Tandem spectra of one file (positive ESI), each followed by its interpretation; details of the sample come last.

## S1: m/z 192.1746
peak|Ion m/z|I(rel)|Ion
1|83.9623|4|
2|148.1126|21|C10H14N+
3|174.7972|4|
4|192.1746|100|precursor
Result: The ion is C13H22N+. RT = 662 s

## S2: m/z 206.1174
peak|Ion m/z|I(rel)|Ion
1|58.0655|49|C3H8N+
2|83.0604|9|
3|107.0603|8|
4|113.9633|4|
5|115.9638|3|
6|121.0643|3|C8H9O+
7|123.0439|31|C7H7O2+
8|123.9640|4|
9|124.0866|15|
10|148.0865|15|
11|149.0596|18|C9H9O2+
12|161.0954|7|C11H13O+
13|162.1276|5|C11H16N+
14|164.1061|5|C10H14NO+
15|164.1183|4|
16|165.0909|9|C10H13O2+
17|165.1132|19|
18|166.0975|5|
19|183.0001|3|
20|189.0904|20|C12H13O2+
21|190.0965|11|
22|206.1167|100|precursor
Result: The ion is C12H16NO2+. RT = 351 s

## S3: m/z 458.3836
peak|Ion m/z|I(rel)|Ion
1|55.0549|9|C4H7+
2|83.0855|32|C6H11+
3|100.1125|22|C6H14N+
4|118.1227|100|C6H16NO+
5|135.1171|5|C10H15+
6|144.1019|9|C7H14NO2+
7|153.1273|5|C10H17O+
8|197.1972|4|
9|270.2425|97|C16H32NO2+
10|288.2534|9|C16H34NO3+
11|315.3120|5|
12|357.1189|4|
13|421.8448|5|
Result: The ion is C26H52NO5+. Likely class: Fatty Acyls. RT = 641 s

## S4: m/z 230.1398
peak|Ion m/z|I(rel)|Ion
1|55.9924|2|
2|56.9343|2|
3|58.0655|7|C3H8N+
4|62.0605|2|
5|82.0654|4|C5H8N+
6|105.0026|2|
7|107.0605|3|C6H7N2+
8|124.0871|5|C6H10N3+
9|127.1175|2|
10|146.1265|2|
11|148.0868|22|C8H10N3+
12|149.0827|2|C7H9N4+
13|189.1141|12|C10H13N4+
14|190.0962|4|
15|213.1141|9|C12H13N4+
16|230.1399|100|precursor
Result: The ion is C12H16N5+. Likely class: Diazines. RT = 360 s

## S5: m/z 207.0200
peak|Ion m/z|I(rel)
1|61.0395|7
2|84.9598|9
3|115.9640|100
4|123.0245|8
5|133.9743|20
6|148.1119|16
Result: Unknown. RT = 647 s

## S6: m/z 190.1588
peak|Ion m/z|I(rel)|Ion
1|105.9632|5|
2|108.0558|4|
3|148.0866|12|
4|148.1119|33|C10H14N+
5|161.1689|3|
6|174.1277|4|C12H16N+
7|190.1587|100|precursor
Result: The ion is C13H20N+. RT = 361 s

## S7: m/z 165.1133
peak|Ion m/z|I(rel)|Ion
1|66.0341|5|C4H4N+
2|83.0604|74|C4H7N2+
3|123.0915|5|C7H11N2+
4|124.0868|33|C6H10N3+
5|125.0708|4|
6|125.0819|6|C5H9N4+
7|142.9668|6|
8|147.0915|5|
9|148.0867|66|C8H10N3+
10|165.1134|100|precursor
Result: The ion is C8H13N4+. RT = 350 s

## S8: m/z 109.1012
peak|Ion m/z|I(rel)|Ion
1|67.0545|100|C5H7+
2|69.0701|4|C5H9+
3|72.9372|8|
4|79.0543|19|C6H7+
5|81.0699|52|C6H9+
6|87.0041|37|
7|96.0092|8|
8|109.1011|83|precursor
Result: The ion is C8H13+. RT = 598 s

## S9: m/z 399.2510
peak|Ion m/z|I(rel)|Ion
1|55.0547|40|C4H7+
2|57.0703|100|C4H9+
3|74.1012|5|
4|83.0856|39|C6H11+
5|98.9841|10|H4O4P+
6|101.0961|50|C6H13O+
7|143.0101|10|C2H8O5P+
8|194.0545|6|
9|199.0732|89|C6H16O5P+
10|220.9577|6|
11|231.9824|7|
12|250.0479|6|
13|296.2953|27|
14|299.1606|31|C12H28O6P+
Result: Tri(butoxyethyl)phosphate, CCCCOCCOP(=O)(OCCOCCCC)OCCOCCCC or a close isomer (C18H39O7P, [M+H]+). Likely class: Organic phosphoric acids and derivatives. RT = 633 s.
Ranked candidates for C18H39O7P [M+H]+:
0.48 Tri(butoxyethyl)phosphate, CCCCOCCOP(=O)(OCCOCCCC)OCCOCCCC
0.52 not listed

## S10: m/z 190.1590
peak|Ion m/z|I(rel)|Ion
1|148.1120|18|C10H14N+
2|149.0233|5|
3|160.1117|1|C11H14N+
4|167.9509|1|
5|174.1144|1|
6|174.1278|2|C12H16N+
7|190.1589|100|precursor
Result: The ion is C13H20N+. RT = 638 s

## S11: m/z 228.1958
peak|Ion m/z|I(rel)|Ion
1|55.0545|22|C4H7+
2|67.0546|34|C5H7+
3|69.0703|10|C5H9+
4|81.0701|48|C6H9+
5|83.0858|41|C6H11+
6|85.0645|6|C5H9O+
7|93.0696|21|C7H9+
8|95.0854|100|C7H11+
9|96.9668|6|
10|97.0647|7|C6H9O+
11|97.1013|30|C7H13+
12|101.0220|6|
13|107.0855|9|C8H11+
14|109.1013|61|C8H13+
15|119.0856|10|C9H11+
16|121.1000|6|
17|133.1015|10|C10H13+
18|136.1519|6|
19|147.1168|8|C11H15+
20|175.1483|55|C13H19+
21|193.1591|13|C13H21O+
22|210.1855|34|C13H24NO+
23|212.0644|8|
24|228.1952|29|precursor
Result: The ion is C13H26NO2+. RT = 618 s

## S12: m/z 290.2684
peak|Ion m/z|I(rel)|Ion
1|56.0499|6|C3H6N+
2|57.0704|3|C4H9+
3|58.0656|5|C3H8N+
4|71.0858|2|C5H11+
5|74.0602|8|C3H8NO+
6|88.0757|11|C4H10NO+
7|118.0862|4|C5H12NO2+
8|122.0811|8|C4H12NO3+
9|242.2476|45|C15H32NO+
10|243.2513|3|
11|272.2586|2|C16H34NO2+
12|290.2684|100|precursor
Result: The ion is C16H36NO3+. Likely class: Organonitrogen compounds. RT = 619 s

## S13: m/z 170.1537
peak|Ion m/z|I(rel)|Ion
1|60.0448|18|C2H6NO+
2|69.0701|38|C5H9+
3|72.0446|15|C3H6NO+
4|72.9374|9|
5|83.0857|5|C6H11+
6|88.9684|9|
7|89.0709|20|
8|92.0495|5|
9|93.0573|5|
10|111.1167|23|C8H15+
11|128.1432|100|C8H18N+
12|128.9506|41|
13|129.1470|5|
14|146.9611|39|
15|147.9688|8|
16|170.1537|64|precursor
Result: The ion is C10H20NO+. RT = 346 s

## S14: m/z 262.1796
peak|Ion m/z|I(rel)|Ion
1|57.0703|9|C4H9+
2|58.0655|27|C3H8N+
3|161.0964|2|C11H13O+
4|189.0913|8|C12H13O2+
5|206.1168|2|C12H16NO2+
6|220.1706|1|
7|245.1535|5|C16H21O2+
8|262.1797|100|precursor
Result: The ion is C16H24NO2+. RT = 350 s

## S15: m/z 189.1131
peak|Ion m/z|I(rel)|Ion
1|107.0602|7|C6H7N2+
2|108.0557|1|C5H6N3+
3|131.0609|1|C8H7N2+
4|147.0912|1|C9H11N2+
5|148.0867|12|C8H10N3+
6|149.0708|2|
7|149.0822|2|C7H9N4+
8|162.1024|1|C9H12N3+
9|172.0864|7|C10H10N3+
10|173.0815|3|C9H9N4+
11|174.1151|1|
12|189.1133|100|precursor
Result: The ion is C10H13N4+. RT = 352 s

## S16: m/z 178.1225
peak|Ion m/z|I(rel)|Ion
1|58.0655|20|C3H8N+
2|91.0540|9|C7H7+
3|109.1081|4|
4|119.0491|56|C8H7O+
5|137.8612|4|
6|155.9739|6|
7|178.1225|100|precursor
Result: The ion is C11H16NO+. RT = 586 s.
Ranked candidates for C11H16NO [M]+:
0.18 (3-formylphenyl)methyl-trimethylazanium, C[N+](C)(C)Cc1cccc(C=O)c1
0.18 (2-formylphenyl)methyl-trimethylazanium, C[N+](C)(C)Cc1ccccc1C=O
0.16 trimethyl(phenacyl)azanium, C[N+](C)(C)CC(=O)c1ccccc1
0.04 (4-formylphenyl)methyl-trimethylazanium, C[N+](C)(C)Cc1ccc(C=O)cc1
0.44 not listed

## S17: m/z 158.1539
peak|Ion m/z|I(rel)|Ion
1|57.0703|12|C4H9+
2|76.9332|4|
3|102.0913|45|C5H12NO+
4|117.9595|10|
5|135.9701|3|
6|158.1540|100|precursor
Result: Likely formula C9H19NO ([M+H]+, ion C9H20NO+). RT = 619 s

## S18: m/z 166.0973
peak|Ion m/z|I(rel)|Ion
1|83.0604|16|C4H7N2+
2|124.0868|100|C6H10N3+
3|125.0708|8|C6H9N2O+
4|125.0820|12|
5|142.9667|4|
6|148.0866|15|C8H10N3+
7|166.0971|28|precursor
Result: Likely formula C8H11N3O ([M+H]+, ion C8H12N3O+). RT = 350 s.
Ranked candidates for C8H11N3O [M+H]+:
0.09 N-(2,5-dimethylpyrimidin-4-yl)acetamide, CC(=O)Nc1nc(C)ncc1C (in silico)
0.04 CC(=O)Nc1cnc(C)nc1C (in silico)
0.04 CC(=O)Nc1nc(C)cnc1C (in silico)
0.83 not listed

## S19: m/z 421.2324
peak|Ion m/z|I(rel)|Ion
1|141.0888|2|C6H14NaO2+
2|146.9816|49|C2H5NaO4P+
3|203.0439|8|C6H13NaO4P+
4|221.0554|14|C6H15NaO5P+
5|321.1430|32|C12H27NaO6P+
6|410.3930|2|
7|421.2323|100|precursor
Result: Likely formula C18H39O7P ([M+Na]+, ion C18H39NaO7P+). Likely class: Organic phosphoric acids and derivatives. RT = 634 s.
Ranked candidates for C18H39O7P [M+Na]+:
0.10 Tri(butoxyethyl)phosphate, CCCCOCCOP(=O)(OCCOCCCC)OCCOCCCC
0.90 not listed

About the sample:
MS platform: Q Exactive
Run type: blank
Method: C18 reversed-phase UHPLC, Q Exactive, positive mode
Study: SEED - Rat Cecum
